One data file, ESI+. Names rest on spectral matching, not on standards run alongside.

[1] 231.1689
84.0804 17 C5H10N+
85.0643 28 C5H9O+
86.0959 100 C5H12N+
102.0906 14 C5H12NO+
132.1009 67 C6H14NO2+ loss of C5H9NO
168.1001 28 C9H14NO2+ loss of C2H9NO
184.9556 15
185.1639 18 C10H21N2O+ loss of CH2O2
186.1111 32 C9H16NO3+ loss of C2H7N
192.9599 25
199.1504 28
207.9706 19
214.1418 28 C11H20NO3+ loss of NH3
231.1694 87 precursor
Assignment: Likely formula C11H22N2O3 ([M+H]+, ion C11H23N2O3+). Class: Carboxylic acids and derivatives. Confidence 0.95. RT = 1.8 min

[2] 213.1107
79.0538 9 C6H7+
91.0535 8 C7H7+
93.0693 19 C7H9+
105.0691 11 C8H9+
107.0848 100 C8H11+
121.1004 9 C9H13+ loss of C2H4O4
131.0849 13 C10H11+ loss of CH6O4
135.0795 16 C9H11O+ loss of C2H6O3
149.0951 27 C10H13O+ loss of CH2O2 + H2O
153.0536 8 C8H9O3+ loss of C3H8O
153.0901 12 C9H13O2+ loss of C2H4O2
177.0898 30 C11H13O2+ loss of 2 H2O
195.1002 18 C11H15O3+ loss of H2O
213.1107 90 precursor
Assignment: Likely formula C11H16O4 ([M+H]+, ion C11H17O4+). Confidence 0.90. RT = 2.0 min

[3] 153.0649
83.0487 2 C5H7O+ loss of C2H2N2O
88.9518 1
89.0015 3
94.0282 1 C5H4NO+ loss of C2H5NO
98.0067 2
101.0108 1
110.0593 11 C6H8NO+ loss of HNCO
111.0546 3 C5H7N2O+ loss of C2H2O
111.9676 3
112.0169 1
117.9585 1
129.9775 1
135.0542 5 C7H7N2O+ loss of H2O
153.0649 100 precursor
Assignment: Likely formula C7H8N2O2 ([M+H]+, ion C7H9N2O2+). Confidence 0.86. RT = 1.2 min

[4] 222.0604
88.0210 32 C3H6NS+
116.0521 100 C5H10NS+
163.0379 9
190.1213 3
204.0498 7 C8H14NOS2+ loss of H2O
204.1006 4
222.0604 75 precursor
Assignment: Likely formula C8H15NO2S2 ([M+H]+, ion C8H16NO2S2+). Class: Carboxylic acids and derivatives. Confidence 0.99. RT = 0.9 min.
Structure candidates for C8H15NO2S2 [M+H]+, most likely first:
- 3-(diethylcarbamothioylsulfanyl)propanoic acid, CCN(CC)C(=S)SCCC(=O)O (48%)
- other (52%)

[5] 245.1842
83.0853 4 C6H11+
84.9592 2
100.1114 84 C6H14N+
101.0588 4 C5H9O2+
117.1379 6 C6H17N2+
133.0165 2
177.0064 2
209.1635 18 C12H21N2O+ loss of 2 H2O
210.1470 4 C12H20NO2+ loss of H2O + NH3
221.9047 2
221.9287 4
221.9812 3
227.1736 9 C12H23N2O2+ loss of H2O
245.1844 100 precursor
Assignment: Likely formula C12H24N2O3 ([M+H]+, ion C12H25N2O3+). Confidence 0.97. RT = 1.3 min.
Structure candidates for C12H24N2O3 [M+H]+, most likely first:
- 6-(6-aminohexylamino)-6-oxohexanoic acid, NCCCCCCNC(=O)CCCCC(=O)O (in silico) (22%)
- other (78%)

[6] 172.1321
84.9593 5
86.0959 5 C5H12N+ loss of C4H6O2
87.0436 60 C4H7O2+ loss of C5H11N
100.0751 4 C5H10NO+ loss of C4H8O
107.9498 3
109.9580 2
112.0749 2
112.1114 44 C7H14N+ loss of C2H4O2
125.9601 5
130.9655 6
148.9426 2
148.9762 20
154.1213 2
172.1321 100 precursor
Assignment: Likely formula C9H17NO2 ([M+H]+, ion C9H18NO2+). Confidence 0.98. RT = 0.9 min.
Structure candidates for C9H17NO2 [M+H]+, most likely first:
- 2-piperidin-1-ylethyl acetate, CC(=O)OCCN1CCCCC1 (13%)
- other (87%)

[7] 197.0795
81.0695 3
95.0485 21 C6H7O+
109.0641 11 C7H9O+ loss of C3H4O3
113.0590 12 C6H9O2+ loss of C4H4O2
115.0858 4
127.0746 4
133.1002 4
137.0588 35 C8H9O2+ loss of C2H4O2
141.0537 17 C7H9O3+ loss of C3H4O
151.0745 13 C9H11O2+ loss of CH2O2
155.0693 100 C8H11O3+ loss of C2H2O
161.0587 4 C10H9O2+ loss of 2 H2O
179.0692 10 C10H11O3+ loss of H2O
179.1049 4
Assignment: Likely formula C10H12O4 ([M+H]+, ion C10H13O4+). Confidence 0.72. RT = 2.2 min

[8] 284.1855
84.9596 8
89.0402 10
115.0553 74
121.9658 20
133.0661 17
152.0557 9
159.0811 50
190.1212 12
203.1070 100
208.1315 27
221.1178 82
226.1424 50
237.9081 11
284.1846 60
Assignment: No confident match or formula. RT = 1.3 min

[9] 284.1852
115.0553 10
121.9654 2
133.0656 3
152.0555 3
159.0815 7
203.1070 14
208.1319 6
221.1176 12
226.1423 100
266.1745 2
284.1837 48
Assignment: Not annotated. RT = 1.1 min

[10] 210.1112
98.0958 5 C6H12N+
100.0751 4 C5H10NO+
134.0360 6 C8H6O2+•
149.9396 3
150.1266 3
151.0381 32 C8H7O3+ loss of C3H9N
151.9366 4
164.1059 4 C10H14NO+ loss of CH2O2
166.1217 3 C10H16NO+ loss of CO2
186.9049 12
192.1007 33 C11H14NO2+ loss of H2O
192.1371 9
204.9678 3
210.1114 100 precursor
Assignment: Composition C11H16NO3+; not identified further. Confidence 0.98. RT = 0.9 min

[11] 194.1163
107.0484 3 C7H7O+ loss of C4H9NO
108.9603 6
111.9677 1
135.0432 46 C8H7O2+ loss of C3H9N
136.0860 10
141.9697 2
147.0794 2 C10H11O+ loss of CH5NO
149.0588 2
152.1064 1
165.0900 7 C10H13O2+ loss of CH3N
170.9598 2
170.9725 3
176.1424 2
194.1163 100 precursor
Assignment: Composition C11H16NO2+; not identified further. Confidence 0.96. RT = 1.8 min.
Structure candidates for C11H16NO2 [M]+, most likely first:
- (4-carboxyphenyl)methyl-trimethylazanium, C[N+](C)(C)Cc1ccc(C(=O)O)cc1 (29%)
- other (71%)

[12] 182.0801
91.0537 7 C7H7+ loss of C2H5NO3
95.0485 3 C6H7O+ loss of C3H5NO2
119.0484 22 C8H7O+ loss of CH5NO2
123.0433 35 C7H7O2+ loss of C2H5NO
136.0749 100 C8H10NO+ loss of CH2O2
147.0431 19 C9H7O2+ loss of H2O + NH3
159.0122 6
165.0536 46 C9H9O3+ loss of NH3
182.0801 7 precursor
Assignment: Neutral formula C9H11NO3 ([M+H]+); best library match Tyrosine, SMILES NC(Cc1ccc(O)cc1)C(=O)O. (Organic acids and derivatives / Carboxylic acids and derivatives). RT = 0.9 min

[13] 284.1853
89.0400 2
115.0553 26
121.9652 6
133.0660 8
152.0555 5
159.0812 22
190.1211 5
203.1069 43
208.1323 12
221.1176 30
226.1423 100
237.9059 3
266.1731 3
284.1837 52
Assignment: Unassigned. RT = 1.2 min

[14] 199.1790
97.0070 2
106.9914 5
114.0906 100 C6H12NO+ loss of C5H11N
125.0017 15
131.1170 73 C6H15N2O+ loss of C5H8
158.0020 7
176.0125 6
199.1790 19 precursor
Assignment: Likely formula C11H22N2O ([M+H]+, ion C11H23N2O+). Confidence 0.95. RT = 1.6 min.
Structure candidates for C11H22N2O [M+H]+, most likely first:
- CC(=O)NCCCCNC1CCCC1 (16%)
- other (84%)

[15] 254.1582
84.0803 33
86.0960 13
87.0435 35 C4H7O2+
103.0383 13 C4H7O3+
124.1111 23
138.1267 100
163.0951 32 C7H15O4+ loss of C3H9NO2
168.1373 11
196.1321 12
209.1007 40 C8H17O6+ loss of C2H7N
230.9554 16
230.9931 15
231.0168 15
236.1632 38
Assignment: Composition C10H24NO6+; not identified further. Confidence 0.97. RT = 1.7 min

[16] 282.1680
84.0804 8 C5H10N+
84.9595 3
88.0752 20 C4H10NO+
88.1116 5 C5H14N+
89.0592 3
96.0802 26 C6H10N+
97.0644 11 C6H9O+
109.0639 5 C7H9O+
127.0741 2 C7H11O2+
139.0745 6 C8H11O2+
152.0560 2
195.1215 8
222.1478 4 C13H20NO2+ loss of C2H4O2
282.1683 100 precursor
Assignment: Composition C15H24NO4+; not identified further. Confidence 0.99. RT = 1.4 min

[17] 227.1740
79.0540 2 C6H7+
86.0960 2 C5H12N+
96.0802 18 C6H10N+
97.0644 1 C6H9O+
113.1065 4 C6H13N2+
114.0906 13 C6H12NO+
167.0694 2
203.0214 2
203.9378 2
204.0243 3
209.1637 22 C12H21N2O+ loss of H2O
209.1837 1
222.0348 1
227.1741 100 precursor
Assignment: Composition C12H23N2O2+; not identified further. Confidence 0.99. RT = 2.1 min

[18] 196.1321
84.0803 100 C5H10N+
89.0592 17
90.0624 15
90.9470 2
113.9629 22
131.9734 14
134.0884 6
138.1268 3
149.9607 4
172.9764 3
178.1222 2
191.0213 2
196.1321 72 precursor
Assignment: Composition C11H18NO2+; not identified further. Confidence 0.98. RT = 1.1 min

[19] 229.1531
86.0960 58 C5H12N+
116.0699 100 C5H10NO2+
123.9447 4
128.9498 5
146.9605 4
148.9763 8
163.9392 19
164.9407 9
171.0614 7
181.9498 9
182.9512 7
187.9574 9
205.9259 5
229.1533 55 precursor
Assignment: Likely formula C11H20N2O3 ([M+H]+, ion C11H21N2O3+). Confidence 0.97. RT = 1.4 min.
Structure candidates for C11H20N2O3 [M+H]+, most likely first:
- Leucylproline, CC(C)CC(N)C(=O)N1CCCC1C(=O)O (35%)
- H-Ile-Pro-OH, CCC(C)C(N)C(=O)N1CCCC1C(=O)O (15%)
- other (50%)

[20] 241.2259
88.0752 100 C4H10NO+
89.0592 28
90.0625 8
91.0631 9
102.0907 45 C5H12NO+
126.1268 9 C8H16N+
127.0494 9
133.0853 9
152.0158 7
156.1373 29 C9H18NO+ loss of C5H11N
170.1529 62 C10H20NO+ loss of C4H9N
172.1560 14
173.1641 15 C9H21N2O+ loss of C5H8
241.2260 40 precursor
Assignment: Composition C14H29N2O+; not identified further. Confidence 0.93. RT = 2.0 min

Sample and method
Source given for the study: environmental samples
Mass spectrometer: Q Exactive
Study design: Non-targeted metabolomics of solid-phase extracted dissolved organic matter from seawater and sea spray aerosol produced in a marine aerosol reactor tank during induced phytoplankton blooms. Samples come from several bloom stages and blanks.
Preparation in this study: PPL solid-phase extraction of seawater and aerosol samples, methanol elution, LC-MS on Q Exactive.
Time: bloom 1
Extract: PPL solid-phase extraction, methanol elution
Data set: IIN - MART2018 Sea Spray Aerosol
Keywords: Aerosol, DOM, Sea Spray Aerosol, Non-targted metabolomics
Accession: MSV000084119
